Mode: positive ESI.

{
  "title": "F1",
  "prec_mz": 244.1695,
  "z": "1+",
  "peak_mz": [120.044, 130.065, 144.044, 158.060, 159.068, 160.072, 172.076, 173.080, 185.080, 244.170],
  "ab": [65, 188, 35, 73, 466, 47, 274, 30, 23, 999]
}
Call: Best structure, with high confidence: HHQ, CCCCCCCc1cc(=O)c2ccccc2[nH]1 (C16H21NO, [M+H]+). Likely class: Quinolines and derivatives. Observed at 13.1 min.
Peaks: 120.044 = C7H6NO+ (loss of C9H16); 130.065 = C9H8N+ (loss of C7H14O); 144.044 = C9H6NO+ (piece *c1cc(=O)c2ccccc2[nH]1); 158.060 = C10H8NO+ (piece *Cc1cc(=O)c2ccccc2[nH]1); 159.068 = C10H9NO+•; 172.076 = C11H10NO+ (piece *CCc1cc(=O)c2ccccc2[nH]1); 244.170 = C16H22NO+ (precursor)
Possible structures for C16H21NO [M+H]+ (probability): HHQ, CCCCCCCc1cc(=O)c2ccccc2[nH]1 0.96; none of these 0.04

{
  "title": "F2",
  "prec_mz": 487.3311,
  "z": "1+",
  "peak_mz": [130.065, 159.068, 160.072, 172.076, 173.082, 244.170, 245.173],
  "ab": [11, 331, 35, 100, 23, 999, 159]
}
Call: Ion formula C32H43N2O2+; adduct and structure open. Likely class: Quinolines and derivatives. Observed at 13.1 min.
Peaks: 159.068 = C10H9NO+•; 172.076 = C11H10NO+; 244.170 = C16H22NO+

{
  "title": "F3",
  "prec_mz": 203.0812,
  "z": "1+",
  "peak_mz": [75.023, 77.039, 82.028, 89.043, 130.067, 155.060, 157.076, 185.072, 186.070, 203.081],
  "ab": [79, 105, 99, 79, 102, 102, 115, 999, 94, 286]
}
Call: Likely formula C11H10N2O2 ([M+H]+, ion C11H11N2O2+). Observed at 13.3 min.
Peaks: 77.039 = C6H5+ (loss of C5H6N2O2); 82.028 = C4H4NO+ (loss of C7H7NO); 155.060 = C10H7N2+ (loss of CH4O2); 157.076 = C10H9N2+ (loss of CH2O2); 185.072 = C11H9N2O+ (loss of H2O); 203.081 = C11H11N2O2+ (precursor)
Possible structures for C11H10N2O2 [M+H]+ (probability): Vasicinone, O=c1c2ccccc2nc2n1CCC2O 0.34; none of these 0.66

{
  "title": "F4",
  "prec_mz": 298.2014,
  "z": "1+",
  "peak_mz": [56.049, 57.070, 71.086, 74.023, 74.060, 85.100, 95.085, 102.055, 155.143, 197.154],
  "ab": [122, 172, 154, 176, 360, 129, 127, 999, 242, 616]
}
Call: [M+H]+, C16H27NO4, CCCCCCCCCC(=O)CC(=O)NC1CCOC1=O, 3-oxo-C12 homoserine lactone [level 2]. Observed at 14.4 min.
Peaks: 56.049 = C3H6N+; 57.070 = C4H9+ (piece *CCCC); 71.086 = C5H11+ (piece *CCCCC); 74.060 = C3H8NO+; 95.085 = C7H11+; 102.055 = C4H8NO2+ (piece *NC1CCOC1=O); 155.143 = C10H19O+ (piece *C(=O)CCCCCCCCC); 197.154 = C12H21O2+ (piece *C(=O)CC(=O)CCCCCCCCC)

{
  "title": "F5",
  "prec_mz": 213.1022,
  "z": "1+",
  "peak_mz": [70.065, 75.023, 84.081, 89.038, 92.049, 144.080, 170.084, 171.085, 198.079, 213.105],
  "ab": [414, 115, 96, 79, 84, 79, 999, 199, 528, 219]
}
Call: Likely formula C13H12N2O ([M+H]+, ion C13H13N2O+). Observed at 14.6 min.
Peaks: 70.065 = C4H8N+ (loss of C9H5NO); 89.038 = C7H5+ (loss of C6H8N2O); 92.049 = C6H6N+ (loss of C7H7NO); 144.080 = C10H10N+ (loss of C3H3NO); 170.084 = C11H10N2+•; 198.079 = C12H10N2O+•
Possible structures for C13H12N2O [M+H]+ (probability): Harmine, COc1ccc2c(c1)[nH]c1c(C)nccc12 0.25; 6-Methoxyharman, COc1ccc2[nH]c3c(C)nccc3c2c1 0.06; 7-methoxy-1-methyl-2H-pyrido[3,4-b]indole, COc1ccc2c3cc[nH]c(C)c-3nc2c1 0.05; none of these 0.64

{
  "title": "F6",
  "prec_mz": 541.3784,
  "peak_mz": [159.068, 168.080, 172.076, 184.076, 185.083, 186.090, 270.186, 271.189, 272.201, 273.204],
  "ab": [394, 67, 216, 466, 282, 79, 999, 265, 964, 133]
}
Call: Unassigned. Observed at 14.9 min.

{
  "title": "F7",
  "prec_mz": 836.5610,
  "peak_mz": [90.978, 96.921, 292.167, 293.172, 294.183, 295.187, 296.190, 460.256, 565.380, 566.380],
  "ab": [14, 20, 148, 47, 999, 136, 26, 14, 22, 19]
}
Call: No annotation. Observed at 15.0 min.

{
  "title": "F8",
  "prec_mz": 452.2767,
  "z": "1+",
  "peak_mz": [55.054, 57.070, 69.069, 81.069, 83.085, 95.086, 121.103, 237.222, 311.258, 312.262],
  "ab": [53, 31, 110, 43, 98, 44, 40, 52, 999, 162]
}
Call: [M+H]+ of LPE 16:1, C21H42NO7P (rule-based lipid annotation). Double-bond position and branching are not determined. Observed at 15.1 min.
Peaks: 55.054 = C4H7+; 69.069 = C5H9+; 83.085 = C6H11+; 95.086 = C7H11+; 237.222 = C16H29O+; 311.258 = C19H35O3+ (loss of C2H8NO4P)

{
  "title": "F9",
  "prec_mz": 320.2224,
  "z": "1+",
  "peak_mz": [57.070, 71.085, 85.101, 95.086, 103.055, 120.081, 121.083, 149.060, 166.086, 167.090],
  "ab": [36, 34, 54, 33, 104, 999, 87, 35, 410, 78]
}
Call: Putatively Phe-C10:0 (C19H29NO3, [M+H]+): CCCCCCCCCC(=O)NC(Cc1ccccc1)C(=O)O. Observed at 15.5 min.
Peaks: 57.070 = C4H9+ (piece *CCCC); 71.085 = C5H11+ (piece *CCCCC); 85.101 = C6H13+; 95.086 = C7H11+; 103.055 = C8H7+; 120.081 = C8H10N+ phenylalanine immonium; 149.060 = C9H9O2+ (piece *C(Cc1ccccc1)C(=O)O); 166.086 = C9H12NO2+ (piece *NC(Cc1ccccc1)C(=O)O)

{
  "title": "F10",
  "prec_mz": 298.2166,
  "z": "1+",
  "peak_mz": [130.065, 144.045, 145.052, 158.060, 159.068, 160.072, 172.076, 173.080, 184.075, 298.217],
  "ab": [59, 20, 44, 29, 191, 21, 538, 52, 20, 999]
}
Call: Likely formula C20H27NO ([M+H]+, ion C20H28NO+). Observed at 15.9 min.
Peaks: 130.065 = C9H8N+ (loss of C11H20O); 158.060 = C10H8NO+ (loss of C10H20); 159.068 = C10H9NO+•; 172.076 = C11H10NO+ (loss of C9H18); 298.217 = C20H28NO+ (precursor)
Possible structures for C20H27NO [M+H]+ (probability): 2-[(Z)-undec-4-enyl]-1H-quinolin-4-one, CCCCCCC=CCCCc1cc(=O)c2ccccc2[nH]1 0.22; none of these 0.78

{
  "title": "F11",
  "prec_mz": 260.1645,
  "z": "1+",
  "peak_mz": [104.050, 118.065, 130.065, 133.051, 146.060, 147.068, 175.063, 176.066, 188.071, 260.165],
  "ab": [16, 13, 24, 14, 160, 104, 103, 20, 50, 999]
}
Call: C16H21NO2, seen as [M+H]+. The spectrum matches 2-heptyl-3-hydroxy-4(1H)-Quinolone, CCCCCCCc1[nH]c2ccccc2c(=O)c1O (MSI level 2). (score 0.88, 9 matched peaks). Observed at 15.9 min.
Peaks: 104.050 = C7H6N+ (loss of C9H16O2); 118.065 = C8H8N+ (loss of C8H14O2); 130.065 = C9H8N+ (loss of C7H14O2); 146.060 = C9H8NO+ (loss of C7H14O); 147.068 = C9H9NO+•; 175.063 = C10H9NO2+•; 188.071 = C11H10NO2+ (piece *CCc1[nH]c2ccccc2c(=O)c1O); 260.165 = C16H22NO2+ (precursor)

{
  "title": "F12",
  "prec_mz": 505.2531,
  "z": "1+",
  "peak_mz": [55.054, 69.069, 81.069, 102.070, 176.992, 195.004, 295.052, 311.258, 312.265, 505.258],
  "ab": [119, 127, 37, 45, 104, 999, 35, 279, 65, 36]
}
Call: Likely formula C22H43O9P ([M+Na]+, ion C22H43NaO9P+). Likely class: Glycerophospholipids. Observed at 16.1 min.
Peaks: 55.054 = C4H7+; 69.069 = C5H9+; 176.992 = C3H7NaO5P+; 195.004 = C3H9NaO6P+; 311.258 = C19H35O3+ (loss of C3H8NaO6P); 505.258 = C22H43NaO9P+ (precursor)

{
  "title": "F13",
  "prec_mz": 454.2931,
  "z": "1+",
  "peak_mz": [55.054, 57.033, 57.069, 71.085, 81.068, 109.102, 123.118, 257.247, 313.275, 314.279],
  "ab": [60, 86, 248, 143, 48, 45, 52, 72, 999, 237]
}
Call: Lipid: LPE 16:0 (C21H44NO7P, [M+H]+). The spectrum gives chain length, not branching or attachment site. Observed at 16.3 min.
Peaks: 55.054 = C4H7+; 57.033 = C3H5O+; 57.069 = C4H9+; 71.085 = C5H11+; 109.102 = C8H13+; 123.118 = C9H15+; 257.247 = C16H33O2+ (loss of C5H12NO5P); 313.275 = C19H37O3+ (loss of C2H8NO4P)

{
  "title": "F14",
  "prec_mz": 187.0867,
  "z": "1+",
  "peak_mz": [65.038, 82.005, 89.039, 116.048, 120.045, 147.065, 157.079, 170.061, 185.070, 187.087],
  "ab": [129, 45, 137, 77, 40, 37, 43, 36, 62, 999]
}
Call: Likely formula C11H10N2O ([M+H]+, ion C11H11N2O+). Observed at 16.3 min.
Peaks: 65.038 = C5H5+ (loss of C6H6N2O); 89.039 = C7H5+ (loss of C4H6N2O); 120.045 = C7H6NO+ (loss of C4H5N); 170.061 = C11H8NO+ (loss of NH3); 187.087 = C11H11N2O+ (precursor)
Possible structures for C11H10N2O [M+H]+ (probability): Deoxyvasicinone, O=c1c2ccccc2nc2n1CCC2 0.25; 1,3-dihydrofuro[3,4-b]quinolin-9-amine, Nc1c2c(nc3ccccc13)COC2 0.07; none of these 0.68

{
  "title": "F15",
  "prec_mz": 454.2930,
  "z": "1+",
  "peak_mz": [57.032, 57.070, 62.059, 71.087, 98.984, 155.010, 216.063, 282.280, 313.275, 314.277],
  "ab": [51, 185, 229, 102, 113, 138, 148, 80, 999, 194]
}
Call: [M+H]+ of LPE 16:0, C21H44NO7P (rule-based lipid annotation). Observed at 16.7 min.
Peaks: 57.070 = C4H9+; 98.984 = H4O4P+; 155.010 = C3H8O5P+; 216.063 = C5H15NO6P+; 282.280 = C18H36NO+ (loss of C3H9O6P)

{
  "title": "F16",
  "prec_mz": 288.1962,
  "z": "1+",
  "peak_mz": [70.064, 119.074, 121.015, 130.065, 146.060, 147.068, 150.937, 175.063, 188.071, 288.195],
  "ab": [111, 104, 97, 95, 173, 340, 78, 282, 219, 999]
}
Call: Ion formula C18H26NO2+; adduct and structure open. Likely class: Quinolines and derivatives. Observed at 16.8 min.
Peaks: 119.074 = C8H9N+•; 130.065 = C9H8N+ (loss of C9H18O2); 146.060 = C9H8NO+ (loss of C9H18O); 147.068 = C9H9NO+•; 175.063 = C10H9NO2+•; 188.071 = C11H10NO2+ (loss of C7H16); 288.195 = C18H26NO2+ (precursor)

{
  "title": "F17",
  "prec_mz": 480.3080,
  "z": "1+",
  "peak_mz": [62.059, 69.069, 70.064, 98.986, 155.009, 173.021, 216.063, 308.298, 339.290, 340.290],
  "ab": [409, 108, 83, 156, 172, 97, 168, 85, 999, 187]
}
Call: Level 3: LPE 18:1 | C23H46NO7P | [M+H]+. Observed at 17.0 min.
Peaks: 62.059 = C2H8NO+; 69.069 = C5H9+; 70.064 = C4H8N+; 173.021 = C3H10O6P+; 216.063 = C5H15NO6P+; 339.290 = C21H39O3+ (loss of C2H8NO4P)

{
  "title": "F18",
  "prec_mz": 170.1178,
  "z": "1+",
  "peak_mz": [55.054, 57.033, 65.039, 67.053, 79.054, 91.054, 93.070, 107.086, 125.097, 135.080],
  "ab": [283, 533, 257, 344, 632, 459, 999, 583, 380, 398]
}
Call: Ion formula C9H16NO2+; adduct and structure open. Observed at 17.6 min.
Peaks: 55.054 = C4H7+ (loss of C5H9NO2); 57.033 = C3H5O+ (loss of C6H11NO); 65.039 = C5H5+ (loss of C4H11NO2); 79.054 = C6H7+ (loss of C3H9NO2); 91.054 = C7H7+ (loss of C2H9NO2); 93.070 = C7H9+ (loss of C2H7NO2); 107.086 = C8H11+ (loss of CH5NO2); 135.080 = C9H11O+ (loss of H2O + NH3)

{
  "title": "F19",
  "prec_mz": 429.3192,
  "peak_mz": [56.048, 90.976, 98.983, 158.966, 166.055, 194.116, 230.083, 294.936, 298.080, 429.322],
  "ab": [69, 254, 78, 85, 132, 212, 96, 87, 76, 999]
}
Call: No annotation. Observed at 17.7 min.

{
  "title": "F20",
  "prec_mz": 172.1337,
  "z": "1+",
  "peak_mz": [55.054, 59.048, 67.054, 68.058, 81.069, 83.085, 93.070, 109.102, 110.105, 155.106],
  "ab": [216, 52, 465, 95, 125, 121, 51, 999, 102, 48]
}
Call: Ion formula C9H18NO2+; adduct and structure open. Observed at 17.9 min.
Peaks: 55.054 = C4H7+ (loss of C5H11NO2); 59.048 = C3H7O+ (loss of C6H11NO); 67.054 = C5H7+ (loss of C4H11NO2); 81.069 = C6H9+ (loss of C3H9NO2); 83.085 = C6H11+ (loss of C3H7NO2); 93.070 = C7H9+ (loss of C2H9NO2); 109.102 = C8H13+ (loss of CH5NO2); 155.106 = C9H15O2+ (loss of NH3)

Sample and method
Sample origin: Pseudomonas aeruginosa
Mass spectrometer: timsTOF Pro
Medium: LB medium
Time: grown to OD600 about 2
Extract: methanol
Material: bacterial cell pellet
Method: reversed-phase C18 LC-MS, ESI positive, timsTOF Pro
Strain: isolate F2030
Project: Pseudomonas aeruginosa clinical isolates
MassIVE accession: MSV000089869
